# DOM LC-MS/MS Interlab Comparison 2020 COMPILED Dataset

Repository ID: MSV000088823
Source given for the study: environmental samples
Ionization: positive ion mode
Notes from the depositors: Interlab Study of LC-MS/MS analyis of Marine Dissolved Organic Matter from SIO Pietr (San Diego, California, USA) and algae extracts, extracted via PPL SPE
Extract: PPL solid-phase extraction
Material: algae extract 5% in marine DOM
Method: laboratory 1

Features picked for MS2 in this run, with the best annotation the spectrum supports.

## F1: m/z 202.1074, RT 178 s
dominant [70-100%]:
185.081 [C9H13O4+ loss of NH3] / 149.060 [C9H9O2+ loss of 2 H2O + NH3]
major [30-70%]:
125.060 [C7H9O2+ loss of C2H7NO2] / 142.086 [C7H12NO2+ loss of C2H4O2] / 121.065 [C8H9O+ loss of CH7NO3] / 152.071 [C8H10NO2+ loss of CH6O2] / 110.060 [C6H8NO+ loss of C3H8O3] / 202.107 [precursor] / 167.070 [C9H11O3+ loss of H2O + NH3]
minor [10-30%]:
100.076 [C5H10NO+] / 128.071 [C6H10NO2+ loss of C3H6O2] / 83.049 [C5H7O+] / 111.044 [C6H7O2+ loss of C3H9NO2] / 139.075 [C8H11O2+ loss of CH5NO2] / 107.049 [C7H7O+ loss of C2H9NO3] / 170.081 [C8H12NO3+ loss of CH4O] / 184.097 [C9H14NO3+ loss of H2O] / 85.029 [C4H5O2+] / 82.065 [C5H8N+] / 84.045 [C4H6NO+]
trace [0-10%]:
124.076 [C7H10NO+ loss of C2H6O3] / 126.055 [C6H8NO2+ loss of C3H8O2] / 97.065 [C6H9O+] / 93.070 [C7H9+] / 156.102 [C8H14NO2+ loss of CH2O2] / 86.060 [C4H8NO+] / 98.060 / 79.054
Ion formula C9H16NO4+; adduct and structure open. May be an in-source fragment.

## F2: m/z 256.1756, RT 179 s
dominant [70-100%]:
89.060 [C4H9O2+] / 239.149 [C10H23O6+ loss of NH3]
major [30-70%]:
133.086 [C6H13O3+]
trace [0-10%]:
177.112 [C8H17O4+ loss of C2H9NO2] / 151.097 [C6H15O4+] / 195.123 [C8H19O5+ loss of C2H7NO]
pentaethylene glycol, OCCOCCOCCOCCOCCO; C10H22O6, [M+NH4]+. No standard was run. Likely class: Organooxygen compounds.
Structure candidates for C10H22O6 [M+NH4]+, most likely first: 0.91 pentaethylene glycol, OCCOCCOCCOCCOCCO | 0.09 none of these

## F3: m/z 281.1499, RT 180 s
dominant [70-100%]:
281.150 [precursor]
minor [10-30%]:
263.139 [C14H19N2O3+ loss of H2O] / 147.092 [C9H11N2+]
trace [0-10%]:
124.076 [C7H10NO+] / 263.105 / 176.108 [C11H14NO+] / 249.123 [C13H17N2O3+ loss of CH4O] / 245.129 [C14H17N2O2+ loss of 2 H2O] / 235.144 [C13H19N2O2+ loss of CH2O2] / 224.128 [C12H18NO3+ loss of C2H3NO] / 264.126 / 264.087 / 237.124 [C12H17N2O3+ loss of C2H4O] / 249.090 / 204.102 [C12H14NO2+ loss of C2H7NO2] / 220.133 [C13H18NO2+ loss of CH3NO2] / 96.081 [C6H10N+] / 110.060 [C6H8NO+] / 88.076 [C4H10NO+] / 235.109 [C12H15N2O3+ loss of C2H6O] / 205.098 / 109.065 [C7H9O+] / 152.071 [C8H10NO2+] / 246.112 [C14H16NO3+ loss of H2O + NH3] / 156.077 / 264.162 / 192.103 [C11H14NO2+ loss of C3H7NO2] / 221.093
Tentative composition C14H21N2O4+.

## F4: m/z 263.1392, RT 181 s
dominant [70-100%]:
263.139 [precursor]
minor [10-30%]:
245.128 [C14H17N2O2+ loss of H2O] / 213.102 [C13H13N2O+ loss of CH6O2]
trace [0-10%]:
231.113 [C13H15N2O2+ loss of CH4O] / 245.092 / 158.097 [C11H12N+] / 216.103 [C13H14NO2+ loss of CH5NO] / 176.107 [C11H14NO+ loss of C3H5NO2] / 217.134 [C13H17N2O+ loss of CH2O2] / 144.081 [C10H10N+] / 174.091 [C11H12NO+ loss of C3H7NO2] / 217.099 / 235.108 [C12H15N2O3+ loss of C2H4] / 104.053 / 228.101 [C14H14NO2+ loss of H2O + NH3] / 185.107 [C12H13N2+ loss of C2H6O3] / 203.118 [C12H15N2O+ loss of C2H4O2] / 219.150 [C13H19N2O+ loss of CO2] / 246.150 / 219.113 [C12H15N2O2+ loss of C2H4O] / 187.087 [C11H11N2O+ loss of C3H8O2] / 248.137 / 202.123 [C13H16NO+ loss of CH3NO2] / 227.118 [C14H15N2O+ loss of 2 H2O] / 235.144 / 246.111 / 198.079 / 205.099
Ion formula C14H19N2O3+; adduct and structure open.

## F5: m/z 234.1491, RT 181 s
dominant [70-100%]:
234.149 [precursor]
trace [0-10%]:
87.044 [C4H7O2+] / 152.071 [C8H10NO2+ loss of C6H10] / 184.097 / 202.123 [C13H16NO+ loss of CH4O] / 174.128 [C12H16N+ loss of C2H4O2] / 144.066 / 142.086 [C7H12NO2+ loss of C7H8] / 110.060 [C6H8NO+] / 216.102 / 111.044 [C6H7O2+] / 128.071 [C6H10NO2+] / 199.096 / 125.060 [C7H9O2+] / 216.123 / 124.076 [C7H10NO+] / 97.065 [C6H9O+] / 108.081 [C7H10N+] / 156.102 [C8H14NO2+ loss of C6H6] / 141.091 [C8H13O2+ loss of C6H7N] / 170.081 / 188.107 [C12H14NO+ loss of C2H6O] / 202.107 / 114.055 [C5H8NO2+] / 166.086 [C9H12NO2+ loss of C5H8] / 96.045 [C5H6NO+] / 83.049 [C5H7O+] / 111.080 [C7H11O+]
Ion formula C14H20NO2+; adduct and structure open.
